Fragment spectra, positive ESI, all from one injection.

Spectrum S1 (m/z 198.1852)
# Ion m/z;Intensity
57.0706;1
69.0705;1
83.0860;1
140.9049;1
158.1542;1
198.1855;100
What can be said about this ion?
C12H24NO+; most likely C12H23NO as [M+H]+. No structure assigned. Estimated probability 0.91. Elutes at 27.6 min.
Fragment ions: 198.1855 C12H24NO+ (precursor) | 158.1542 C9H20NO+ | 83.0860 C6H11+ | 69.0705 C5H9+ | 57.0706 C4H9+
Candidates for C12H23NO [M+H]+, with the chance of each: Azacyclotridecan-2-one, O=C1CCCCCCCCCCCN1 26% | other 74%

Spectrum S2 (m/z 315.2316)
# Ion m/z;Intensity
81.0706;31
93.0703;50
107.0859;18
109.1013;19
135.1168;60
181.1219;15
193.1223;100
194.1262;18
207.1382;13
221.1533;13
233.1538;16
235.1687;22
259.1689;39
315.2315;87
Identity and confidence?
C21H31O2+; most likely C21H30O2 as [M+H]+. No structure assigned. Estimated probability 0.95. Elutes at 27.5 min.
Fragment ions: 315.2315 C21H31O2+ (precursor) | 259.1689 C17H23O2+ | 235.1687 C15H23O2+ | 233.1538 C15H21O2+ | 221.1533 C14H21O2+ | 207.1382 C13H19O2+ | 193.1223 C12H17O2+ | 181.1219 C11H17O2+ | 135.1168 C10H15+ | 109.1013 C8H13+ | 107.0859 C8H11+ | 93.0703 C7H9+ | 81.0706 C6H9+
Candidates for C21H30O2 [M+H]+, with the chance of each: delta9-Tetrahydrocannabinol, CCCCCc1cc(O)c2c(c1)OC(C)(C)C1CCC(C)=CC21 21% | Cannabidiol, C=C(C)C1CCC(C)=CC1c1c(O)cc(CCCCC)cc1O 19% | Isotetrahydrocannabinol, C=C(C)C1CCC2(C)CC1c1c(O)cc(CCCCC)cc1O2 4% | C=C(C)C1CCC=C(C)C1c1c(O)cc(CCCCC)cc1O 4% | CC=CC1CCC(C)=CC1c1c(O)cc(CCCCC)cc1O 4% | other 48%

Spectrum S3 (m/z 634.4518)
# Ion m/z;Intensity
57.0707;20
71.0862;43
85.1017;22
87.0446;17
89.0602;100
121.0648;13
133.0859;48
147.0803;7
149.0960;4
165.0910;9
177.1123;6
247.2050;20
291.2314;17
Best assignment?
Putatively Nonoxynol-9 (C33H60O10, [M+NH4]+): CCCCCCCCCc1ccc(OCCOCCOCCOCCOCCOCCOCCOCCOCCO)cc1. Elutes at 27.6 min.
Fragment ions: 291.2314 C19H31O2+ (*CCOCCOc1ccc(CCCCCCCCC)cc1) | 247.2050 C17H27O+ (*CCOc1ccc(CCCCCCCCC)cc1) | 177.1123 C8H17O4+ (*CCOCCOCCOCCO) | 165.0910 C10H13O2+ | 149.0960 C10H13O+ | 147.0803 C10H11O+ | 133.0859 C6H13O3+ (*CCOCCOCCO) | 121.0648 C8H9O+ | 89.0602 C4H9O2+ (*CCOCCO) | 87.0446 C4H7O2+ | 85.1017 C6H13+ (*CCCCCC) | 71.0862 C5H11+ (*CCCCC) | 57.0707 C4H9+ (*CCCC)

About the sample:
Organism listed for the study: Water
This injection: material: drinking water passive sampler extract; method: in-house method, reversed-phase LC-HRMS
Tags: Network
